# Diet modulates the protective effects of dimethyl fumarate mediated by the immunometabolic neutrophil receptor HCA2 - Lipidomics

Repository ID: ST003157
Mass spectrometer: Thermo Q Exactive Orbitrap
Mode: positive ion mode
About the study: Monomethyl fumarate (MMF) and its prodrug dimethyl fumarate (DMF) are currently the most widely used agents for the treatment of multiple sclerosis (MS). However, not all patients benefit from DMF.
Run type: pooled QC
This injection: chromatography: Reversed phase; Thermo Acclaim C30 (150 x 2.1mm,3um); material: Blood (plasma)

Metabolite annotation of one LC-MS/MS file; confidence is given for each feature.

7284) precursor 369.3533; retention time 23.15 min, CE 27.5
- 57.0703 / 66 = C4H9+
- 71.0859 / 41 = C5H11+
- 81.0701 / 89 = C6H9+
- 83.0858 / 39 = C6H11+
- 91.9526 / 122
- 95.0860 / 205 = C7H11+
- 97.1015 / 59 = C7H13+
- 107.0863 / 65 = C8H11+
- 109.1018 / 159 = C8H13+
- 121.1019 / 56 = C9H13+
- 123.1175 / 75 = C9H15+
- 133.1020 / 93 = C10H13+
- 135.1173 / 160 = C10H15+
- 147.1174 / 284 = C11H15+
- 149.1334 / 75 = C11H17+
- 161.1332 / 210 = C12H17+
- 166.1220 / 39
- 175.1492 / 122 = C13H19+
- 189.1649 / 91 = C14H21+
- 201.1647 / 54 = C15H21+
- 203.1808 / 59 = C15H23+
- 215.1804 / 99 = C16H23+
- 243.2118 / 62 = C18H27+
- 259.2429 / 67 = C19H31+
- 273.2583 / 62 = C20H33+
- 369.3523 / 1000 = C27H45+ precursor
Interpretation: The ion is C27H45+. Class: Steroids and steroid derivatives. Confidence 1.00.

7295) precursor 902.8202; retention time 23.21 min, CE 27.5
- 81.0703 / 270 = C6H9+
- 91.9534 / 247
- 95.0861 / 286 = C7H11+
- 105.0402 / 162
- 117.1484 / 188
- 201.0125 / 238
- 204.8693 / 170
- 208.1206 / 195
- 241.0298 / 210
- 254.8419 / 196
- 303.9627 / 191
- 562.2133 / 219
- 603.5392 / 1000 = C39H71O4+
- 666.1430 / 198
Interpretation: Lipid: TG 54:3 (C57H104O6, [M+NH4]+).

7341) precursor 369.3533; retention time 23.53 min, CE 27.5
- 69.0702 / 87 = C5H9+
- 71.0857 / 55 = C5H11+
- 81.0702 / 179 = C6H9+
- 83.0859 / 91 = C6H11+
- 91.9524 / 74
- 95.0859 / 194 = C7H11+
- 97.1016 / 87 = C7H13+
- 107.0859 / 59 = C8H11+
- 109.1017 / 170 = C8H13+
- 111.1170 / 58 = C8H15+
- 121.1016 / 73 = C9H13+
- 123.1172 / 54 = C9H15+
- 133.1019 / 114 = C10H13+
- 135.1177 / 177 = C10H15+
- 137.1329 / 62 = C10H17+
- 147.1175 / 304 = C11H15+
- 149.1334 / 99 = C11H17+
- 161.1330 / 196 = C12H17+
- 163.1483 / 73 = C12H19+
- 175.1491 / 144 = C13H19+
- 201.1647 / 77 = C15H21+
- 203.1792 / 79 = C15H23+
- 215.1805 / 70 = C16H23+
- 243.2110 / 72 = C18H27+
- 257.2280 / 51 = C19H29+
- 259.2424 / 103 = C19H31+
- 287.2749 / 68 = C21H35+
- 369.3528 / 1000 = C27H45+ precursor
Interpretation: The ion is C27H45+. Class: Steroids and steroid derivatives. Confidence 1.00.

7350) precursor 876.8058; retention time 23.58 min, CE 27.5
- 77.0325 / 298
- 83.0862 / 346 = C6H11+
- 91.9480 / 547
- 91.9540 / 980
- 151.9347 / 321
- 225.0701 / 310
- 577.5227 / 1000 = C37H69O4+
- 603.5369 / 422 = C39H71O4+
- 714.0873 / 360
- 850.5096 / 392
Interpretation: triacylglycerol; TG 52:2; C55H102O6; [M+NH4]+. Sum composition; the individual chains are not resolved.

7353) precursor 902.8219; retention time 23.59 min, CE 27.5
- 80.0977 / 240
- 91.9521 / 1000
- 95.0858 / 254 = C7H11+
- 197.8975 / 303
- 436.2552 / 269
- 603.5334 / 893 = C39H71O4+
- 763.9210 / 331
- 826.3202 / 339
- 890.4689 / 315
Interpretation: [M+NH4]+ of TG 54:3, C57H104O6 (rule-based lipid annotation).

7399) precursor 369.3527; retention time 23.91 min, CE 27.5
- 81.0701 / 223 = C6H9+
- 83.0862 / 91 = C6H11+
- 91.9526 / 129
- 95.0859 / 171 = C7H11+
- 109.1014 / 150 = C8H13+
- 133.1017 / 103 = C10H13+
- 135.1173 / 179 = C10H15+
- 147.1176 / 257 = C11H15+
- 149.1330 / 86 = C11H17+
- 161.1323 / 200 = C12H17+
- 175.1491 / 181 = C13H19+
- 201.1652 / 99 = C15H21+
- 259.2406 / 111
- 369.3521 / 1000 = C27H45+ precursor
Interpretation: Best ion formula, uncertain: C27H45+. Confidence 0.79.

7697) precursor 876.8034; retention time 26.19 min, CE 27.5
- 61.9240 / 225
- 91.9511 / 890
- 121.8504 / 246
- 216.7655 / 252
- 314.2233 / 290
- 531.1960 / 261
- 577.5182 / 1000 = C37H69O4+
- 590.9477 / 332
- 603.5331 / 402 = C39H71O4+
- 717.0405 / 311
Interpretation: Level 3: TG 52:2 | C55H102O6 | [M+NH4]+. Sum composition; the individual chains are not resolved.

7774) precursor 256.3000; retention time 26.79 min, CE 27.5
- 57.0705 / 6 = C4H9+
- 60.0812 / 9 = C3H10N+
- 91.9511 / 7
- 214.2440 / 5
- 256.3006 / 1000 = C17H38N+ precursor
Interpretation: The ion is C17H38N+. Class: Organonitrogen compounds. Confidence 1.00.
Possible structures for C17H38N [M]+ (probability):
- Trimethyltetradecylammonium, CCCCCCCCCCCCCC[N+](C)(C)C 47%
- other 53%
